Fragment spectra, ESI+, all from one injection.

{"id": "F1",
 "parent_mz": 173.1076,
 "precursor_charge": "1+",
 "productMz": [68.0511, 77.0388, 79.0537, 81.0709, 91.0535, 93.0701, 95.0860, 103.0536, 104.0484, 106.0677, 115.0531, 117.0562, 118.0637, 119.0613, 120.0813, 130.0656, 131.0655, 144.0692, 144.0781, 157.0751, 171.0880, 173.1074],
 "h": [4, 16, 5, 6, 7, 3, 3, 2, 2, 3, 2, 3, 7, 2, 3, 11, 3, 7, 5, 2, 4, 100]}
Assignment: Composition C11H13N2+; not identified further. (p = 0.98). Retention time: 26.0 min.
Assigned peaks: m/z 173.1074 precursor; m/z 144.0692 C9H8N2+•; m/z 130.0656 C9H8N+ (loss of C2H5N); m/z 120.0813 C8H10N+ (loss of C3H3N); m/z 119.0613 C7H7N2+ (loss of C4H6); m/z 103.0536 C8H7+ (loss of C3H6N2); m/z 95.0860 C7H11+ (loss of C4H2N2); m/z 93.0701 C7H9+ (loss of C4H4N2); m/z 91.0535 C7H7+ (loss of C4H6N2); m/z 81.0709 C6H9+ (loss of C5H4N2); m/z 79.0537 C6H7+ (loss of C5H6N2); m/z 77.0388 C6H5+ (loss of C5H8N2)

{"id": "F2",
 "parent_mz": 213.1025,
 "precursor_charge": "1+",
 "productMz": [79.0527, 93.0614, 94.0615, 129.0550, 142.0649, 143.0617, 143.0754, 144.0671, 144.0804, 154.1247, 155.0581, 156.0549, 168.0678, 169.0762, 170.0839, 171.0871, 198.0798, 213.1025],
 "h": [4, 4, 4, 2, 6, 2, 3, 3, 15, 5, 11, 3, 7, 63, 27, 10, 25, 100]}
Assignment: C13H12N2O, seen as [M+H]+. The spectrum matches Harmine, COc1ccc2c(c1)[nH]c1c(C)nccc12 (MSI level 2). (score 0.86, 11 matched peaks). Retention time: 26.1 min.
Assigned peaks: m/z 213.1025 precursor; m/z 198.0798 C12H10N2O+•; m/z 170.0839 C11H10N2+•; m/z 169.0762 C11H9N2+ (loss of C2H4O); m/z 168.0678 C11H8N2+•; m/z 144.0804 C10H10N+ (loss of C3H3NO); m/z 142.0649 C10H8N+ (loss of C3H5NO)

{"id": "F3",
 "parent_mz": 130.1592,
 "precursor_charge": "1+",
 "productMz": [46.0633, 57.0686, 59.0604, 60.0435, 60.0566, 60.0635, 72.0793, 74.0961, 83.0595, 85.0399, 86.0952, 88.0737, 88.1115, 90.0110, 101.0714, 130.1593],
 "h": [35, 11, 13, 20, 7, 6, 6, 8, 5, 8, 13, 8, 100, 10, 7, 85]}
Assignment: Composition C8H20N+; not identified further. (p = 0.99). Retention time: 26.3 min.
Assigned peaks: m/z 130.1593 precursor; m/z 88.1115 C5H14N+ (loss of C3H6); m/z 74.0961 C4H12N+ (loss of C4H8)

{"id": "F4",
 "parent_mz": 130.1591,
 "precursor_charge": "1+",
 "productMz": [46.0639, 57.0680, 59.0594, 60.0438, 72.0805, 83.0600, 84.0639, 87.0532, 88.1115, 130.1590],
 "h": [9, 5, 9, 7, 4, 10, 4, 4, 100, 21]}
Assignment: Composition C8H20N+; not identified further. (p = 0.99). Retention time: 26.3 min.
Assigned peaks: m/z 130.1590 precursor; m/z 88.1115 C5H14N+ (loss of C3H6); m/z 72.0805 C4H10N+ (loss of C4H10)

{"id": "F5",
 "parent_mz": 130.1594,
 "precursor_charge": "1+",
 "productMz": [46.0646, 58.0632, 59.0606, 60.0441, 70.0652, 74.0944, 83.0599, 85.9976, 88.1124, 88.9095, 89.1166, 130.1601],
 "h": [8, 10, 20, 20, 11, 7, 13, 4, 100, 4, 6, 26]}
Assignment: Composition C8H20N+; not identified further. (p = 0.99). Retention time: 26.3 min.
Assigned peaks: m/z 130.1601 precursor; m/z 88.1124 C5H14N+ (loss of C3H6); m/z 46.0646 C2H8N+ (loss of C6H12)

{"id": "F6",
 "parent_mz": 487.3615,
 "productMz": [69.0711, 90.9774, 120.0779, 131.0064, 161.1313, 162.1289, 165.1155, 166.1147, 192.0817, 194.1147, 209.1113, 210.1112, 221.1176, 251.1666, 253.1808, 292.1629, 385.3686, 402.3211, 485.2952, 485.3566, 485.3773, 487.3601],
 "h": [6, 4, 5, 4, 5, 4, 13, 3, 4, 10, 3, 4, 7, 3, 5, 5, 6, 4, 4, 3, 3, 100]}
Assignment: Unknown. Retention time: 26.5 min.

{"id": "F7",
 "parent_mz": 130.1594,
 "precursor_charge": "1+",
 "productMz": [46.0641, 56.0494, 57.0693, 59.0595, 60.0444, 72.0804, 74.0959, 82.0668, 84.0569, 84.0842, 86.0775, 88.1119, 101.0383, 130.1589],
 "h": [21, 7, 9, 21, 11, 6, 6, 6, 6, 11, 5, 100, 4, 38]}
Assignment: Composition C8H20N+; not identified further. Class: Organonitrogen compounds. (p = 0.99). Retention time: 26.5 min.
Assigned peaks: m/z 130.1589 precursor; m/z 88.1119 C5H14N+ (loss of C3H6); m/z 74.0959 C4H12N+ (loss of C4H8); m/z 72.0804 C4H10N+ (loss of C4H10); m/z 57.0693 C4H9+ (loss of C4H11N)

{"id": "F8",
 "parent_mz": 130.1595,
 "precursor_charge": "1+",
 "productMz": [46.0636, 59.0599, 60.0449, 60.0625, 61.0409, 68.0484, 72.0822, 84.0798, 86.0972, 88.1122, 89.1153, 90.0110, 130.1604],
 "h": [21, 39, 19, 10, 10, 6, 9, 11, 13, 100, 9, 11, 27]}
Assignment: Composition C8H20N+; not identified further. Class: Organonitrogen compounds. (p = 0.99). Retention time: 26.5 min.
Assigned peaks: m/z 130.1604 precursor; m/z 88.1122 C5H14N+ (loss of C3H6); m/z 86.0972 C5H12N+ (loss of C3H8)

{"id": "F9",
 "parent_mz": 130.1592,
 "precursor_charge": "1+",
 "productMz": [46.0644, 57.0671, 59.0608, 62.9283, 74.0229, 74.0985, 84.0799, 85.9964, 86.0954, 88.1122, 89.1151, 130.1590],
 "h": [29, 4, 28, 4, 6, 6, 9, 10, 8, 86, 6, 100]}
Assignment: Composition C8H20N+; not identified further. Class: Organonitrogen compounds. (p = 0.99). Retention time: 26.5 min.
Assigned peaks: m/z 130.1590 precursor; m/z 88.1122 C5H14N+ (loss of C3H6); m/z 46.0644 C2H8N+ (loss of C6H12)

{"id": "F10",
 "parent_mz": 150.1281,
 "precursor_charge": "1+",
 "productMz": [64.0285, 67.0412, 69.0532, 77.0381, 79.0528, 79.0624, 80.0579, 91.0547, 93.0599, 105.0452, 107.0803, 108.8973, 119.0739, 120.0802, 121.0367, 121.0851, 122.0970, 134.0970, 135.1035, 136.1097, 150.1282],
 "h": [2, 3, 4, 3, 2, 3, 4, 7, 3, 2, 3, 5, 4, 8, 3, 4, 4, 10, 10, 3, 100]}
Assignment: Composition C10H16N+; not identified further. (p = 0.94). Retention time: 26.5 min.
Assigned peaks: m/z 150.1282 precursor; m/z 135.1035 C9H13N+•; m/z 134.0970 C9H12N+ (loss of CH4); m/z 122.0970 C8H12N+ (loss of C2H4); m/z 120.0802 C8H10N+ (loss of C2H6); m/z 91.0547 C7H7+ (loss of C3H9N); m/z 77.0381 C6H5+ (loss of C4H11N)

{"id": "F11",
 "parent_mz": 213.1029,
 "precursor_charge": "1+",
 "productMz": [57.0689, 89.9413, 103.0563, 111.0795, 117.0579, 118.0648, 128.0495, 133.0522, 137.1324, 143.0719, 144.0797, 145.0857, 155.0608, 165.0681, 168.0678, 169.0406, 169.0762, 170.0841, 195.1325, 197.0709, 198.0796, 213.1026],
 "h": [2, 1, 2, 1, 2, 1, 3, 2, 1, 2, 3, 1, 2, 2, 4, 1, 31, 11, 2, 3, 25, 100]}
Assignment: Tentative: Harmine (C13H12N2O, [M+H]+), COc1ccc2c(c1)[nH]c1c(C)nccc12, or a close isomer. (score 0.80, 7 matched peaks). Retention time: 26.6 min.
Assigned peaks: m/z 213.1026 precursor; m/z 198.0796 C12H10N2O+•; m/z 170.0841 C11H10N2+•; m/z 169.0762 C11H9N2+ (loss of C2H4O); m/z 168.0678 C11H8N2+•; m/z 155.0608 C10H7N2+ (loss of C3H6O); m/z 128.0495 C9H6N+ (loss of C4H7NO); m/z 118.0648 C8H8N+ (loss of C5H5NO)

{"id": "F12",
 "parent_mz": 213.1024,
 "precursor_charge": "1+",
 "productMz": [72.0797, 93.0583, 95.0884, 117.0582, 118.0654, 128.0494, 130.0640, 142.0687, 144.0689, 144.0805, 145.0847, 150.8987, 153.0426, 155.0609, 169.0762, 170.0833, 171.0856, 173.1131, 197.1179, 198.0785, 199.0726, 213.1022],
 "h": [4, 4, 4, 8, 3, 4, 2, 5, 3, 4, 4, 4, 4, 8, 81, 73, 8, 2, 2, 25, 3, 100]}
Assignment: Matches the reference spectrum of Harmine. Formula C13H12N2O, ion [M+H]+, structure c12ccnc(C)c1[nH]c1cc(OC)ccc12. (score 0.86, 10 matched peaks). Retention time: 26.6 min.
Assigned peaks: m/z 213.1022 precursor; m/z 198.0785 C12H10N2O+•; m/z 170.0833 C11H10N2+•; m/z 169.0762 C11H9N2+ (loss of C2H4O); m/z 155.0609 C10H7N2+ (loss of C3H6O); m/z 144.0805 C10H10N+ (loss of C3H3NO); m/z 128.0494 C9H6N+ (loss of C4H7NO); m/z 118.0654 C8H8N+ (loss of C5H5NO)

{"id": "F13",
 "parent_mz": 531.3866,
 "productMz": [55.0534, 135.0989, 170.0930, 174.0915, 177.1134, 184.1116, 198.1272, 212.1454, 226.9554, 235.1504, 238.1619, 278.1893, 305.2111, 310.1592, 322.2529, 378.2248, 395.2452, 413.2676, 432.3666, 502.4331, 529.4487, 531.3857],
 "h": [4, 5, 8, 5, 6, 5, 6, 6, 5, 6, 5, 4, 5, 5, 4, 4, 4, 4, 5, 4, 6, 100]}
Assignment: No annotation. Retention time: 26.6 min.

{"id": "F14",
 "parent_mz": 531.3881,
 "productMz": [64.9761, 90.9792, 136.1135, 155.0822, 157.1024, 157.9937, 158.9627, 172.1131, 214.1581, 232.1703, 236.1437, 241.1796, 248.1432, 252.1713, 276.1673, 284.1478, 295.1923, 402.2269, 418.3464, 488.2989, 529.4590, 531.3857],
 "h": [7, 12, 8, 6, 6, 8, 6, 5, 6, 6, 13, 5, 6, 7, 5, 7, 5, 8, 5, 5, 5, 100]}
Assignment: No annotation. Retention time: 26.6 min.

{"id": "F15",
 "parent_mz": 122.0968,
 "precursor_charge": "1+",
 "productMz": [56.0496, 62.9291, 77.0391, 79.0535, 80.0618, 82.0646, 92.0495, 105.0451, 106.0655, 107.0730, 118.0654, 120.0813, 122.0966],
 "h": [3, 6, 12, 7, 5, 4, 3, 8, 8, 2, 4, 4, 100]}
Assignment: C8H12N+; most likely C8H11N as [M+H]+. No structure assigned. (p = 0.93). Retention time: 26.6 min.
Candidates for C8H11N [M+H]+, with the chance of each: 0.11 N,N-Dimethylaniline, CN(C)c1ccccc1; 0.08 2,4,6-Trimethylpyridine, Cc1cc(C)nc(C)c1; 0.81 none of these
Assigned peaks: m/z 122.0966 precursor; m/z 107.0730 C7H9N+•; m/z 106.0655 C7H8N+ (loss of CH4); m/z 92.0495 C6H6N+ (loss of C2H6); m/z 82.0646 C5H8N+ (loss of C3H4); m/z 79.0535 C6H7+ (loss of C2H5N); m/z 77.0391 C6H5+ (loss of C2H7N); m/z 56.0496 C3H6N+ (loss of C5H6)

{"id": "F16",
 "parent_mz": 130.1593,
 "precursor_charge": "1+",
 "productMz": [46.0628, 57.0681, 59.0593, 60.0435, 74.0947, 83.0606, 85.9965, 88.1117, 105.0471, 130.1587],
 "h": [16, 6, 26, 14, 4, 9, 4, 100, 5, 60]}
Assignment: Composition C8H20N+; not identified further. (p = 0.99). Retention time: 26.7 min.
Assigned peaks: m/z 130.1587 precursor; m/z 88.1117 C5H14N+ (loss of C3H6)

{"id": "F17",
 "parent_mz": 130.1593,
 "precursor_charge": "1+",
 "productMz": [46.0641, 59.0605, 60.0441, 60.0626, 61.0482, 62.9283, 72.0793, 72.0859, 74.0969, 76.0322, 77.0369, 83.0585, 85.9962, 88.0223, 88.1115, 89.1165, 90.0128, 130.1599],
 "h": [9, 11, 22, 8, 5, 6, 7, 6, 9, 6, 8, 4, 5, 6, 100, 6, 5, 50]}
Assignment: Composition C8H20N+; not identified further. Class: Organonitrogen compounds. (p = 0.99). Retention time: 26.7 min.
Assigned peaks: m/z 130.1599 precursor; m/z 88.1115 C5H14N+ (loss of C3H6); m/z 74.0969 C4H12N+ (loss of C4H8)

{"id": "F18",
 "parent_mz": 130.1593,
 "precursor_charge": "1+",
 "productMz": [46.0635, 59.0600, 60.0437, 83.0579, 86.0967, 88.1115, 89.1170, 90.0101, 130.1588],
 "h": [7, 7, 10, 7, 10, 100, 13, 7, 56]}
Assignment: Composition C8H20N+; not identified further. (p = 1.00). Retention time: 26.7 min.
Assigned peaks: m/z 130.1588 precursor; m/z 88.1115 C5H14N+ (loss of C3H6); m/z 86.0967 C5H12N+ (loss of C3H8)

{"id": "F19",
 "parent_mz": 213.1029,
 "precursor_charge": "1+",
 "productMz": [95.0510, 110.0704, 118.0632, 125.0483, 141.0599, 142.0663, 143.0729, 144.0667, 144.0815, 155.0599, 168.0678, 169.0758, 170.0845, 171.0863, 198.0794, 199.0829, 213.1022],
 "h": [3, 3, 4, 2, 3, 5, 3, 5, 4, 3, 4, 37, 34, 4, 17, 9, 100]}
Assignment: Level 2: Harmine | C13H12N2O | [M+H]+ | COc1ccc2c(c1)[nH]c1c(C)nccc12. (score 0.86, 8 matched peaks). Retention time: 26.8 min.
Assigned peaks: m/z 213.1022 precursor; m/z 198.0794 C12H10N2O+•; m/z 170.0845 C11H10N2+•; m/z 169.0758 C11H9N2+ (loss of C2H4O); m/z 155.0599 C10H7N2+ (loss of C3H6O); m/z 144.0815 C10H10N+ (loss of C3H3NO)

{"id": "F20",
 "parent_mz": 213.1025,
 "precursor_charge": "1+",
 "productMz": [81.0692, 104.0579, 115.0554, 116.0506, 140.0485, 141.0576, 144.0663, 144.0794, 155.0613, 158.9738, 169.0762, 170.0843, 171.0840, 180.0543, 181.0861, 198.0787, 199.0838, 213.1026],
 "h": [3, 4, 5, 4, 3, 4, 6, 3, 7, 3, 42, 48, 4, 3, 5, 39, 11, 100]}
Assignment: Harmine, C13H12N2O, [M+H]+, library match (level 2). SMILES COc1ccc2c(c1)[nH]c1c(C)nccc12. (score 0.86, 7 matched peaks). Retention time: 26.8 min.
Assigned peaks: m/z 213.1026 precursor; m/z 198.0787 C12H10N2O+•; m/z 170.0843 C11H10N2+•; m/z 169.0762 C11H9N2+ (loss of C2H4O); m/z 155.0613 C10H7N2+ (loss of C3H6O)

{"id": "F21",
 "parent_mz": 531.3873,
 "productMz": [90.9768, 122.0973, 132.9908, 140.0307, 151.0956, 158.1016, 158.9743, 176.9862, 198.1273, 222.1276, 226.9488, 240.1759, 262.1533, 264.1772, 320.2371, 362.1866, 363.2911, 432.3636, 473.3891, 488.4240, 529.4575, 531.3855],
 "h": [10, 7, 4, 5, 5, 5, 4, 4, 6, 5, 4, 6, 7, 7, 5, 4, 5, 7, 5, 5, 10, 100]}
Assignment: No annotation. Retention time: 26.8 min.

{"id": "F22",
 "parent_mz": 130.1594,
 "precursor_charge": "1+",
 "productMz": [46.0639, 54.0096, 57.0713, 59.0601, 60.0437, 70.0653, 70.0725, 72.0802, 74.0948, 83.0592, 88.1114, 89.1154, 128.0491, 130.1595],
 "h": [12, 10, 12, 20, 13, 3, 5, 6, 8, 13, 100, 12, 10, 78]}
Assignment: Composition C8H20N+; not identified further. (p = 0.99). Retention time: 26.9 min.
Assigned peaks: m/z 130.1595 precursor; m/z 88.1114 C5H14N+ (loss of C3H6); m/z 72.0802 C4H10N+ (loss of C4H10)

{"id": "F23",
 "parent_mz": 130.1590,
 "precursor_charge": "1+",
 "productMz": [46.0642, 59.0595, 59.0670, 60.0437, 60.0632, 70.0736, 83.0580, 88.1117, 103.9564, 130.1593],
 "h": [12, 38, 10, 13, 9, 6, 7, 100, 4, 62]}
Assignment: Composition C8H20N+; not identified further. (p = 0.99). Retention time: 26.9 min.
Assigned peaks: m/z 130.1593 precursor; m/z 88.1117 C5H14N+ (loss of C3H6); m/z 46.0642 C2H8N+ (loss of C6H12)

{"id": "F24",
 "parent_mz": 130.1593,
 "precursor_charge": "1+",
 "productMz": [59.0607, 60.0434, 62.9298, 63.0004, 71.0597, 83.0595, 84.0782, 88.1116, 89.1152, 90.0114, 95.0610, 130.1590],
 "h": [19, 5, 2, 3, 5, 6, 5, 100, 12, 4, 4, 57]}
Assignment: Composition C8H20N+; not identified further. (p = 0.99). Retention time: 27.0 min.
Assigned peaks: m/z 130.1590 precursor; m/z 88.1116 C5H14N+ (loss of C3H6)

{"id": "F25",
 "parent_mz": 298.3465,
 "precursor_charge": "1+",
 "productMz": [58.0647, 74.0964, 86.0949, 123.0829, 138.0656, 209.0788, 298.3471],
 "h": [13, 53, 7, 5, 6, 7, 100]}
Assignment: Composition C20H44N+; not identified further. Class: Organonitrogen compounds. (p = 1.00). Retention time: 27.0 min.
Assigned peaks: m/z 298.3471 precursor; m/z 74.0964 C4H12N+; m/z 58.0647 C3H8N+

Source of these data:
Sample origin: Pseudomonas aeruginosa
Instrument: timsTOF Pro
Preparation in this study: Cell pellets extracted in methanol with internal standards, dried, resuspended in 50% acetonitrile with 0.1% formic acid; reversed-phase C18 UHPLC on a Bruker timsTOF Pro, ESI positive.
Strain: isolate ESP046
Medium: LB medium
Material: bacterial cell pellet
Time: grown to OD600 about 2
Extract: methanol
Method: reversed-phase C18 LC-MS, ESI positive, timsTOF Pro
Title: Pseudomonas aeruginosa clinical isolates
